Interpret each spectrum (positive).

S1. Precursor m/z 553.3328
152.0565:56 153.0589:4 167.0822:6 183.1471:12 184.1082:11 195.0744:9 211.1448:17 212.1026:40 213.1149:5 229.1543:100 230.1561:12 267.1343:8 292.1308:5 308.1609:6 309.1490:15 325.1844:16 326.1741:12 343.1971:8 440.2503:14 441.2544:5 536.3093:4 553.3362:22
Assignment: Ion C26H45N6O7+, likely [M+H]+ of C26H44N6O7; structure open. Retention time: 520 s.
Fragment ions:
  167.0822: C8H11N2O2+
  184.1082: C8H14N3O2+
  211.1448: C11H19N2O2+
  212.1026: C9H14N3O3+
  229.1543: C11H21N2O3+
  308.1609: C15H22N3O4+
  309.1490: C9H21N6O6+
  326.1741: C15H24N3O5+
  536.3093: C26H42N5O7+ loss of NH3
  553.3362: C26H45N6O7+ precursor

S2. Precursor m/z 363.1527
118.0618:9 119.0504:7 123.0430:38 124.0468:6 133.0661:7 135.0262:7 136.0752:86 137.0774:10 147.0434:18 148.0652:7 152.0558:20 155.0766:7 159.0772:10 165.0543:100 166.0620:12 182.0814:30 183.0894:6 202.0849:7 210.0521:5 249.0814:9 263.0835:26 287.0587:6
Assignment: The ion is C18H23N2O6+. Retention time: 220 s.
Fragment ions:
  119.0504: C8H7O+
  123.0430: C7H7O2+
  133.0661: C9H9O+
  136.0752: C8H10NO+
  147.0434: C9H7O2+
  152.0558: C4H10NO5+
  159.0772: C6H11N2O3+
  165.0543: C9H9O3+
  182.0814: C9H12NO3+
  202.0849: C12H12NO2+
  263.0835: C16H11N2O2+
Possible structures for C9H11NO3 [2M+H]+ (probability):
  Tyrosine, NC(Cc1ccc(O)cc1)C(=O)O: 30%
  other: 70%

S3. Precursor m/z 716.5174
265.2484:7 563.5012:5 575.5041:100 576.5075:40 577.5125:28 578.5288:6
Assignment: Ion C39H75NO8P+, likely [M+H]+ of C39H74NO8P; structure open. Class: Glycerophospholipids. Retention time: 1153 s.
Fragment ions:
  575.5041: C37H67O4+

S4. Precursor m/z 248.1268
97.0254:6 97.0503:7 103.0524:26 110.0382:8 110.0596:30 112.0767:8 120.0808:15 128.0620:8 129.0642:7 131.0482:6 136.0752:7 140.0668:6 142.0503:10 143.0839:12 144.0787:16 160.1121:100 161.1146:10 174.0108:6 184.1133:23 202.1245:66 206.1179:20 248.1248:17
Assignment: Ion C14H18NO3+, likely [M+H]+ of C14H17NO3; structure open. Class: Carboxylic acids and derivatives. Retention time: 667 s.
Fragment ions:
  103.0524: C8H7+
  110.0596: C6H8NO+
  112.0767: C6H10NO+
  120.0808: C8H10N+
  131.0482: C9H7O+
  136.0752: C8H10NO+
  142.0503: C6H8NO3+
  143.0839: C11H11+
  160.1121: C11H14N+ loss of C3H4O3
  184.1133: C13H14N+ loss of CH2O2 + H2O
  202.1245: C13H16NO+ loss of CH2O2
  206.1179: C12H16NO2+ loss of C2H2O
Possible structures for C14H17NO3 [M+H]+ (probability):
  2-(4-oxopent-2-en-2-ylamino)-3-phenylpropanoic acid, CC(=O)C=C(C)NC(Cc1ccccc1)C(=O)O: 45%
  other: 55%

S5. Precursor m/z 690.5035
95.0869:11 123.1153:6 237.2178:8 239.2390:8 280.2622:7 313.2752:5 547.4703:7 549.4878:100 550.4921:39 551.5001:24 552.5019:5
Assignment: phosphatidylethanolamine; PE 32:1; C37H72NO8P; [M+H]+. Retention time: 683 s.
Fragment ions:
  95.0869: C7H11+
  123.1153: C9H15+
  239.2390: C16H31O+
  280.2622: C18H34NO+
  313.2752: C19H37O3+
  549.4878: C35H65O4+

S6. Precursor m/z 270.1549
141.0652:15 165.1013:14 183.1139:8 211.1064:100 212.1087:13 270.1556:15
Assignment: Ion C11H20N5O3+, likely [M+H]+ of C11H19N5O3; structure open. Retention time: 169 s.
Fragment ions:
  141.0652: C6H9N2O2+
  165.1013: C9H13N2O+
  183.1139: C9H15N2O2+ loss of C2H5N3O
  270.1556: C11H20N5O3+ precursor
Possible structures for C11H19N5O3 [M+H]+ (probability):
  N=C(N)NCCCC1NC(=O)C2CC(O)CN2C1=O (in silico): 15%
  NC(N)=NCCCC1NC2CCC(C(=O)O)N2C1=O (in silico): 3%
  other: 82%

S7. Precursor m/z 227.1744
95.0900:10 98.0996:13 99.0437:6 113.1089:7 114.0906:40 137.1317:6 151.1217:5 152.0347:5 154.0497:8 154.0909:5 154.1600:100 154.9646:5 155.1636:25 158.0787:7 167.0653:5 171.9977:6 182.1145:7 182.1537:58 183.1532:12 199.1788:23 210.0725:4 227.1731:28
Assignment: Ion C12H23N2O2+, likely [M+H]+ of C12H22N2O2; structure open. Class: Carboxylic acids and derivatives. Retention time: 584 s.
Fragment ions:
  99.0437: C5H7O2+
  113.1089: C6H13N2+
  114.0906: C6H12NO+
  137.1317: C10H17+ loss of C2H6N2O2
  151.1217: C9H15N2+ loss of C3H8O2
  154.1600: C10H20N+ loss of C2H3NO2
  182.1537: C11H20NO+ loss of CH3NO
  199.1788: C11H23N2O+ loss of CO
  227.1731: C12H23N2O2+ precursor
Possible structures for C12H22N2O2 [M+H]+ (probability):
  Cyclo(L-leucyl-leucyl), CC(C)CC1NC(=O)C(CC(C)C)NC1=O: 49%
  Cyclo-(Leu-Ile), CCC(C)C1N=C(O)C(CC(C)C)N=C1O: 6%
  cyclo(L-isoleucyl-isoleucyl), CCC(C)C1NC(=O)C(C(C)CC)NC1=O: 5%
  other: 40%

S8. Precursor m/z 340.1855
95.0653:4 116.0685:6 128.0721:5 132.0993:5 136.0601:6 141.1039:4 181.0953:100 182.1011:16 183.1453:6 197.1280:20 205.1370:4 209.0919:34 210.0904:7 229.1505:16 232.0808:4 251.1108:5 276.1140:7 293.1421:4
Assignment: Ion C16H26N3O5+, likely [M+H]+ of C16H25N3O5; structure open. Retention time: 550 s.
Fragment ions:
  128.0721: C6H10NO2+
  136.0601: C4H10NO4+
  141.1039: C7H13N2O+
  181.0953: C9H13N2O2+
  197.1280: C10H17N2O2+
  209.0919: C10H13N2O3+
  210.0904: C14H12NO+
Possible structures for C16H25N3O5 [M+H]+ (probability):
  CCC(C)C(NC(=O)C1CCCN1C(=O)C1CCC(=O)N1)C(=O)O (in silico): 6%
  CC(C)CC(NC(=O)C1CCCN1C(=O)C1CCC(=O)N1)C(=O)O (in silico): 4%
  other: 90%

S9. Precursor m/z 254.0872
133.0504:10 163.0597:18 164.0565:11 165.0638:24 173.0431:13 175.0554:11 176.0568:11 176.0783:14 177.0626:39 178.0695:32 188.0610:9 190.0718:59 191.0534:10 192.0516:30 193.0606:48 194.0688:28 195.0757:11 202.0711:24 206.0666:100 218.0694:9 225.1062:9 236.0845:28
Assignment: Tentative: Neopterin (C9H11N5O4, [M+H]+), n1c(C(O)C(O)CO)cnc2[nH]c(N)nc(=O)c12, or a close isomer. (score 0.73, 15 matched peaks). Retention time: 160 s.
Fragment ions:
  163.0597: C7H7N4O+ loss of C2H5NO3
  164.0565: C6H6N5O+ loss of C3H6O3
  177.0626: C4H9N4O4+ loss of C5H3N
  190.0718: C8H8N5O+ loss of CH2O2 + H2O
  192.0516: C7H6N5O2+ loss of C2H6O2
  206.0666: C8H8N5O2+ loss of CH4O2
  218.0694: C9H8N5O2+ loss of 2 H2O

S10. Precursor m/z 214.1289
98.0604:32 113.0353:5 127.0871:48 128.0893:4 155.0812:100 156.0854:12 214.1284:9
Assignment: Ion C8H16N5O2+, likely [M+H]+ of C8H15N5O2; structure open. Class: Carboxylic acids and derivatives. Retention time: 94 s.
Fragment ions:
  98.0604: C5H8NO+
  113.0353: C4H5N2O2+
  127.0871: C6H11N2O+ loss of C2H5N3O
  155.0812: C7H11N2O2+ loss of CH5N3
  214.1284: C8H16N5O2+ precursor
Possible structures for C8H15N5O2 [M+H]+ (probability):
  2-[3-[(2S)-3,6-dioxopiperazin-2-yl]propyl]guanidine, NC(N)=NCCCC1NC(=O)CNC1=O: 47%
  other: 53%

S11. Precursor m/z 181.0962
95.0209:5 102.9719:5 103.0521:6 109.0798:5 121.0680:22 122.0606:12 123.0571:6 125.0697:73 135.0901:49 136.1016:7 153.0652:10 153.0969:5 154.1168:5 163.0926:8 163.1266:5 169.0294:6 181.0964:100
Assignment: The ion is C9H13N2O2+. May be an in-source fragment. Retention time: 542 s.
Fragment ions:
  103.0521: C3H7N2O2+ loss of C6H6
  122.0606: C7H8NO+ loss of C2H5NO
  123.0571: C6H7N2O+ loss of C3H6O
  125.0697: C6H9N2O+ loss of C3H4O
  135.0901: C8H11N2+ loss of CH2O2
  153.0652: C7H9N2O2+ loss of C2H4
  181.0964: C9H13N2O2+ precursor

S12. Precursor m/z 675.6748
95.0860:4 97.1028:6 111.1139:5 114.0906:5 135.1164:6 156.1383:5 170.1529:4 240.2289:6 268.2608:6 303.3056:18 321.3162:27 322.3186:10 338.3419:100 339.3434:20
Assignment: The ion is C44H87N2O2+. Class: Fatty Acyls. Retention time: 1175 s.
Fragment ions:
  95.0860: C7H11+
  97.1028: C7H13+
  114.0906: C6H12NO+
  135.1164: C10H15+
  156.1383: C9H18NO+
  170.1529: C10H20NO+
  268.2608: C17H34NO+
  303.3056: C22H39+
  321.3162: C22H41O+
  338.3419: C22H44NO+

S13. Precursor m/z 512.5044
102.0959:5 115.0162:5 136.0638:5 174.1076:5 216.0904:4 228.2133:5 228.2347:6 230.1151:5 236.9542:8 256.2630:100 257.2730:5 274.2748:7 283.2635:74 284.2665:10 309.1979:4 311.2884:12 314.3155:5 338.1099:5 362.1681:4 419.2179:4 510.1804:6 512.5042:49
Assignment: The ion is C32H66NO3+. Retention time: 679 s.
Fragment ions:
  228.2347: C14H30NO+
  256.2630: C16H34NO+
  274.2748: C16H36NO2+
  283.2635: C18H35O2+
  512.5042: C32H66NO3+ precursor

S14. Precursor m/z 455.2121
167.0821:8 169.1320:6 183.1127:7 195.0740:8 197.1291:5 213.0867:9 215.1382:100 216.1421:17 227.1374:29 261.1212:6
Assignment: Ion C20H31N4O8+, likely [M+H]+ of C20H30N4O8; structure open. Class: Polypeptides. Retention time: 537 s.
Fragment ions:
  167.0821: C8H11N2O2+
  169.1320: C9H17N2O+
  183.1127: C9H15N2O2+
  197.1291: C10H17N2O2+
  213.0867: C9H13N2O4+
  215.1382: C10H19N2O3+
Possible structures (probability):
  CC(C)C(NC(=O)C1CCCN1C(=O)C(CCC(=O)O)NC(=O)C1CCC(=O)N1)C(=O)O as [M+H]+ (in silico): 20%
  CC(C)C(NC(=O)C1CCCN1C(=O)C(CCC(=O)O)NC(=O)C(N)CCC(=O)O)C(=O)O as [M+H-H2O]+ (in silico): 3%
  other: 77%

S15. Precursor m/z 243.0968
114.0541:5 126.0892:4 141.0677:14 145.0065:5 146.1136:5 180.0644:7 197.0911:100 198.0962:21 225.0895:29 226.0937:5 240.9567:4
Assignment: Ion C10H15N2O5+, likely [M+H]+ of C10H14N2O5; structure open. Retention time: 397 s.
Fragment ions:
  114.0541: C5H8NO2+
  141.0677: C6H9N2O2+
  180.0644: C9H10NO3+ loss of CH5NO2
  197.0911: C9H13N2O3+ loss of CH2O2
  225.0895: C10H13N2O4+ loss of H2O
Possible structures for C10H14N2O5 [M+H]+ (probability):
  O=C(O)CCC1NC(=O)C2CC(O)CN2C1=O (in silico): 13%
  O=C(O)C(O)CC1NC(=O)C2CCCN2C1=O (in silico): 3%
  other: 84%

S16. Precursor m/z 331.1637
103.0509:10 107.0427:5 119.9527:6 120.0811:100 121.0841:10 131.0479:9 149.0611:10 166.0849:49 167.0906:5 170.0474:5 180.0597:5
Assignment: The ion is C18H23N2O4+. Retention time: 441 s.
Fragment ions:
  103.0509: C3H7N2O2+
  120.0811: C8H10N+
  131.0479: C9H7O+
  149.0611: C9H9O2+
  166.0849: C9H12NO2+
Possible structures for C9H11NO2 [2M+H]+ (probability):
  Phenylalanine, NC(Cc1ccccc1)C(=O)O: 30%
  other: 70%

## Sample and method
Organism listed for the study: Colostethus panamansis
Acquired on: maXis
Study design: Bacterial isolates cultured from the skin of Panamanian rocket frogs were extracted and profiled by LC-MS/MS to map metabolites onto a 3D frog model. Isolates come from dorsal and ventral body regions of four frogs. Controls include an R2A medium blank and pure compounds.
Setting: ventral skin
Extract: ethyl acetate
Medium: R2A broth
Study: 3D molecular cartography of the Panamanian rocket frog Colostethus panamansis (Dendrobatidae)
Tags: Colostethus panamansis, 3D molecular cartography, skin-associated bacteria
MassIVE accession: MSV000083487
